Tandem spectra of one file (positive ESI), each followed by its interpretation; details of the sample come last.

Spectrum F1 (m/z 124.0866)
42.0344,100 = C2H4N+
55.0536,12 = C4H7+
64.9365,5
66.0340,19 = C4H4N+
83.0605,71 = C4H7N2+
94.0291,18
124.0873,99 = C6H10N3+ precursor
Result: The ion is C6H10N3+. Estimated probability 0.98. It comes off at 73.3 min.

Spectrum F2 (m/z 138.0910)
41.0405,5
67.0547,3
78.0337,9 = C5H4N+
79.0532,10 = C6H7+
94.0635,4
104.0612,15 = C8H8+•
110.0948,12
121.0882,87 = C8H11N+•
138.0912,100 = C8H12NO+ precursor
Result: The ion is C8H12NO+. Estimated probability 1.00. It comes off at 68.9 min.
Structure candidates, most likely first: 1-hydroxy-3,4,5-trimethylpyridin-1-ium, Cc1c[n+](O)cc(C)c1C as [M]+: 12%; 2,4,6-Trimethylpyridine 1-oxide, Cc1cc(C)[n+]([O-])c(C)c1 as [M+H]+: 10%; 1-hydroxy-2,4,5-trimethylpyridin-1-ium, Cc1cc(C)[n+](O)cc1C as [M]+: 7%; 1-hydroxy-2,3,6-trimethylpyridin-1-ium, Cc1ccc(C)[n+](O)c1C as [M]+: 7%; other: 64%

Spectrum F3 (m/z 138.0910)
43.0172,2 = C2H3O+
79.0534,10 = C6H7+
79.0803,1
92.8863,2
110.0925,4
120.0786,10
120.1163,1
121.0879,17 = C8H11N+•
121.1250,1
138.0905,100 = C8H12NO+ precursor
Result: The ion is C8H12NO+. Estimated probability 1.00. It comes off at 72.0 min.
Structure candidates, most likely first: 2,4,6-Trimethylpyridine 1-oxide, Cc1cc(C)[n+]([O-])c(C)c1 as [M+H]+: 8%; 1-hydroxy-2,4,5-trimethylpyridin-1-ium, Cc1cc(C)[n+](O)cc1C as [M]+: 4%; 1-hydroxy-2,3,6-trimethylpyridin-1-ium, Cc1ccc(C)[n+](O)c1C as [M]+: 4%; other: 84%

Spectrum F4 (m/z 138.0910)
92.0486,21 = C6H6N+
121.0882,100 = C8H11N+•
138.0910,33 = C8H12NO+ precursor
Result: Ion C8H12NO+, likely [M+H]+ of C8H11NO; structure open. Estimated probability 0.94. It comes off at 73.3 min.
Structure candidates, most likely first: C=C1C=C[N+]2([O-])CCCC12 as [M+H]+ (in silico): 7%; 2-ethyl-1-hydroxy-6-methylpyridin-1-ium, CCc1cccc(C)[n+]1O as [M]+: 6%; 1-hydroxy-2-prop-2-enyl-4H-pyridine, C=CCC1=CCC=CN1O as [M+H]+: 4%; other: 83%

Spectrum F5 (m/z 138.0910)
41.0383,13 = C3H5+
67.0541,4 = C5H7+
69.0690,7 = C5H9+
79.0546,9 = C6H7+
95.0725,7
97.0720,19
97.1124,1
110.0718,8
110.0949,19
121.0325,19
121.0637,2 = C8H9O+
121.0891,35 = C8H11N+•
138.0905,100 = C8H12NO+ precursor
Result: Ion C8H12NO+, likely [M+H]+ of C8H11NO; structure open. Estimated probability 0.94. It comes off at 72.6 min.

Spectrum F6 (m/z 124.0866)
42.0342,57 = C2H4N+
66.0340,7 = C4H4N+
83.0606,41 = C4H7N2+
124.0859,100 = C6H10N3+ precursor
Result: The ion is C6H10N3+. Estimated probability 0.98. It comes off at 69.5 min.

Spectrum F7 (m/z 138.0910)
67.0519,5
79.0545,20 = C6H7+
95.0716,8
96.0828,29
121.0884,81 = C8H11N+•
138.0902,100 = C8H12NO+ precursor
Result: Ion C8H12NO+, likely [M+H]+ of C8H11NO; structure open. Estimated probability 0.98. It comes off at 71.4 min.
Structure candidates, most likely first: 2-Acetyl-1-ethylpyrrole, CCn1cccc1C(C)=O as [M+H]+: 34%; 1-hydroxy-2,3,4-trimethylpyridin-1-ium, Cc1cc[n+](O)c(C)c1C as [M]+: 3%; 3-ethyl-1-hydroxy-2-methylpyridin-1-ium, CCc1ccc[n+](O)c1C as [M]+: 3%; other: 60%

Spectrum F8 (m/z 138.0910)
57.0321,15
67.0564,7
95.0733,7
96.0810,8 = C6H10N+
108.0851,2
121.0875,65 = C8H11N+•
122.0602,1
138.0910,100 = C8H12NO+ precursor
Result: The ion is C8H12NO+. Estimated probability 1.00. It comes off at 69.6 min.
Structure candidates, most likely first: 2,4,6-Trimethylpyridine 1-oxide, Cc1cc(C)[n+]([O-])c(C)c1 as [M+H]+: 11%; 1-hydroxy-3,4,5-trimethylpyridin-1-ium, Cc1c[n+](O)cc(C)c1C as [M]+: 10%; 1-hydroxy-2,3,6-trimethylpyridin-1-ium, Cc1ccc(C)[n+](O)c1C as [M]+: 9%; 1-hydroxy-2,3,4-trimethylpyridin-1-ium, Cc1cc[n+](O)c(C)c1C as [M]+: 5%; other: 65%

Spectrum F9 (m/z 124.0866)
42.0341,52 = C2H4N+
83.0605,47 = C4H7N2+
107.0563,11
122.0231,5
124.0859,100 = C6H10N3+ precursor
Result: The ion is C6H10N3+. Estimated probability 1.00. It comes off at 71.7 min.

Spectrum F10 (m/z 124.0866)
42.0349,37
82.0705,3
83.0601,100 = C4H7N2+
107.0598,5 = C6H7N2+
124.0860,82 = C6H10N3+ precursor
Result: The ion is C6H10N3+. Class: Organonitrogen compounds. Estimated probability 1.00. It comes off at 71.1 min.

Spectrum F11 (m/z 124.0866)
42.0338,39 = C2H4N+
43.0171,4
56.0571,10
83.0602,100 = C4H7N2+
107.0586,10
107.0755,19
124.0867,100 = C6H10N3+ precursor
Result: The ion is C6H10N3+. Estimated probability 1.00. It comes off at 72.2 min.

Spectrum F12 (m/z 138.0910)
41.0389,11 = C3H5+
43.0178,8 = C2H3O+
95.0710,2
121.0876,41 = C8H11N+•
121.8989,3
138.0921,100 = C8H12NO+ precursor
Result: Ion C8H12NO+, likely [M+H]+ of C8H11NO; structure open. Estimated probability 0.93. It comes off at 69.1 min.
Structure candidates, most likely first: N,N-Dimethylaniline N-oxide, C[N+](C)([O-])c1ccccc1 as [M+H]+: 5%; 1-hydroxy-2,3,6-trimethylpyridin-1-ium, Cc1ccc(C)[n+](O)c1C as [M]+: 4%; C=C1C=C[N+]2([O-])CCCC12 as [M+H]+ (in silico): 3%; other: 88%

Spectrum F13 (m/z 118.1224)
44.0498,14 = C2H6N+
45.0343,5 = C2H5O+
58.0655,77 = C3H8N+
59.0734,100
72.0811,10 = C4H10N+
74.0966,3
100.1119,9 = C6H14N+
118.1195,4
Result: The ion is C6H16NO+. Estimated probability 1.00. It comes off at 71.8 min.

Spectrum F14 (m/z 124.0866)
42.0340,82 = C2H4N+
59.0610,3
66.0343,23 = C4H4N+
83.0606,84 = C4H7N2+
83.0944,2
107.0623,39
107.1003,2
124.0860,100 = C6H10N3+ precursor
Result: The ion is C6H10N3+. Estimated probability 1.00. It comes off at 70.6 min.

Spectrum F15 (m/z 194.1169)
58.0672,40
73.0824,20
77.0432,8
95.0850,8 = C7H11+
124.1192,28
135.0437,100 = C8H7O2+
135.0844,2
162.0331,12
Result: The ion is C11H16NO2+. Estimated probability 0.97. It comes off at 69.2 min.

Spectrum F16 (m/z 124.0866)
42.0345,100 = C2H4N+
43.0167,4
64.9263,11
66.0315,8
83.0607,60 = C4H7N2+
107.0587,32
107.0887,2
124.0866,67 = C6H10N3+ precursor
Result: The ion is C6H10N3+. Estimated probability 1.00. It comes off at 70.1 min.

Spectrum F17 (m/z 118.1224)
44.0500,16 = C2H6N+
45.0339,6 = C2H5O+
46.0652,4
58.0654,81 = C3H8N+
59.0732,100
72.0801,11 = C4H10N+
74.0964,5 = C4H12N+
100.1122,10 = C6H14N+
118.1200,3
Result: The ion is C6H16NO+. Class: Organonitrogen compounds. Estimated probability 1.00. It comes off at 71.8 min.

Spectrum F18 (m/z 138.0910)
41.0396,5
43.0186,19 = C2H3O+
91.0547,13 = C7H7+
95.0722,11
106.0634,14
109.0384,6
121.0885,55 = C8H11N+•
121.1322,1
138.0909,100 = C8H12NO+ precursor
Result: The ion is C8H12NO+. Estimated probability 0.99. It comes off at 71.4 min.
Structure candidates, most likely first: 2,4,6-Trimethylpyridine 1-oxide, Cc1cc(C)[n+]([O-])c(C)c1 as [M+H]+: 17%; 1-hydroxy-3,4,5-trimethylpyridin-1-ium, Cc1c[n+](O)cc(C)c1C as [M]+: 9%; 1-hydroxy-2,3,4-trimethylpyridin-1-ium, Cc1cc[n+](O)c(C)c1C as [M]+: 9%; 1-hydroxy-2,3,6-trimethylpyridin-1-ium, Cc1ccc(C)[n+](O)c1C as [M]+: 8%; 2,4,5-trimethyl-1-oxidopyridin-1-ium, Cc1cc(C)[n+]([O-])cc1C as [M+H]+: 4%; other: 53%

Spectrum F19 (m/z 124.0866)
42.0340,63 = C2H4N+
42.0580,1
55.0173,11
59.0611,8 = C2H7N2+
66.0335,6 = C4H4N+
68.9529,1
78.0357,7
83.0597,50 = C4H7N2+
107.0598,6 = C6H7N2+
124.0872,100 = C6H10N3+ precursor
Result: The ion is C6H10N3+. Estimated probability 1.00. It comes off at 72.8 min.

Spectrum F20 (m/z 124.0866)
42.0338,100 = C2H4N+
77.0383,17
83.0595,85 = C4H7N2+
83.0911,6
124.0868,83 = C6H10N3+ precursor
Result: The ion is C6H10N3+. Class: Organonitrogen compounds. Estimated probability 1.00. It comes off at 72.7 min.

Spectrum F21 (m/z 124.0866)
42.0337,26 = C2H4N+
80.0479,3
83.0605,72 = C4H7N2+
96.0667,27
107.0172,3
107.0609,44 = C6H7N2+
124.0869,100 = C6H10N3+ precursor
Result: The ion is C6H10N3+. Estimated probability 1.00. It comes off at 71.2 min.

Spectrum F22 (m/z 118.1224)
44.0500,11 = C2H6N+
45.0336,6 = C2H5O+
58.0655,60 = C3H8N+
59.0733,100
72.0810,9 = C4H10N+
74.0966,3
100.1114,7 = C6H14N+
118.1237,5 = C6H16NO+ precursor
Result: The ion is C6H16NO+. Class: Organonitrogen compounds. Estimated probability 1.00. It comes off at 72.3 min.

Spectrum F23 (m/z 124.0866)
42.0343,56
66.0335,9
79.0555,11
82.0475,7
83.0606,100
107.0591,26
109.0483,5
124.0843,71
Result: Not annotated. It comes off at 71.7 min.

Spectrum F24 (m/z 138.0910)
79.0542,8 = C6H7+
94.0647,9 = C6H8N+
95.0724,16
95.1084,1
96.0823,5
97.0643,9 = C6H9O+
103.0517,5
108.0816,8
121.0885,38 = C8H11N+•
138.0914,100 = C8H12NO+ precursor
Result: The ion is C8H12NO+. Class: Pyridines and derivatives. Estimated probability 1.00. It comes off at 72.5 min.
Structure candidates for C8H12NO [M]+, most likely first: 1-hydroxy-2,4,6-trimethylpyridin-1-ium, Cc1cc(C)[n+](O)c(C)c1: 15%; 1-hydroxy-2,3,4-trimethylpyridin-1-ium, Cc1cc[n+](O)c(C)c1C: 10%; 1-hydroxy-2,4,5-trimethylpyridin-1-ium, Cc1cc(C)[n+](O)cc1C: 10%; 1-hydroxy-2,3,6-trimethylpyridin-1-ium, Cc1ccc(C)[n+](O)c1C: 8%; other: 57%

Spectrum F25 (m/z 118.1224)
44.0497,13 = C2H6N+
45.0341,2
58.0656,76 = C3H8N+
59.0734,100
72.0809,10 = C4H10N+
100.1122,9 = C6H14N+
118.1213,3 = C6H16NO+ precursor
Result: The ion is C6H16NO+. Estimated probability 1.00. It comes off at 69.5 min.

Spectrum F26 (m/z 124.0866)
42.0345,57 = C2H4N+
44.0209,2
66.0328,21 = C4H4N+
83.0602,20 = C4H7N2+
124.0858,100 = C6H10N3+ precursor
Result: The ion is C6H10N3+. Estimated probability 0.98. It comes off at 69.6 min.

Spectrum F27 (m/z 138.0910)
65.0378,9 = C5H5+
67.0517,2
69.0330,12 = C4H5O+
69.0683,1
79.0533,11 = C6H7+
80.0478,17
91.0547,2 = C7H7+
94.0643,20 = C6H8N+
94.1174,1
95.0726,12
108.0821,11
120.0809,3 = C8H10N+
121.0425,3
121.0880,18 = C8H11N+•
138.0903,100 = C8H12NO+ precursor
Result: Ion C8H12NO+, likely [M+H]+ of C8H11NO; structure open. Estimated probability 0.95. It comes off at 72.0 min.
Structure candidates for C8H11NO [M+H]+, most likely first: 1,2,3,4,5,6-hexahydro-7H-cyclopenta[b]pyridin-7-one, O=C1CCC2=C1NCCC2: 8%; 6-methoxy-2-methyl-3H-azepine, COC1=CN=C(C)CC=C1: 4%; C=C1C=C[N+]2([O-])CCCC12 (in silico): 3%; other: 85%

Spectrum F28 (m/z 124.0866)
42.0344,73 = C2H4N+
55.0543,8 = C4H7+
66.0335,13 = C4H4N+
77.0405,8
79.0548,8
83.0598,43 = C4H7N2+
83.0923,2
124.0872,100 = C6H10N3+ precursor
Result: The ion is C6H10N3+. Estimated probability 1.00. It comes off at 70.6 min.

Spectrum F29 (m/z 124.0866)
41.0379,8 = C3H5+
42.0343,60 = C2H4N+
66.0339,8 = C4H4N+
69.0458,20
83.0602,57 = C4H7N2+
83.0933,2
109.0505,24
124.0859,100 = C6H10N3+ precursor
Result: The ion is C6H10N3+. Estimated probability 0.98. It comes off at 68.5 min.

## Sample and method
Organism or sample type: Homo sapiens
Instrument: 6545 Q-TOF LC/MS
Study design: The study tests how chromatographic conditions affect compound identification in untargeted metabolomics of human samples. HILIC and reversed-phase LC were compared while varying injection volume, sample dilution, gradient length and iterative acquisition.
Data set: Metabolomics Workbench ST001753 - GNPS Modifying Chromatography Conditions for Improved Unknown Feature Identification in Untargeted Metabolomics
Tags: GNPS
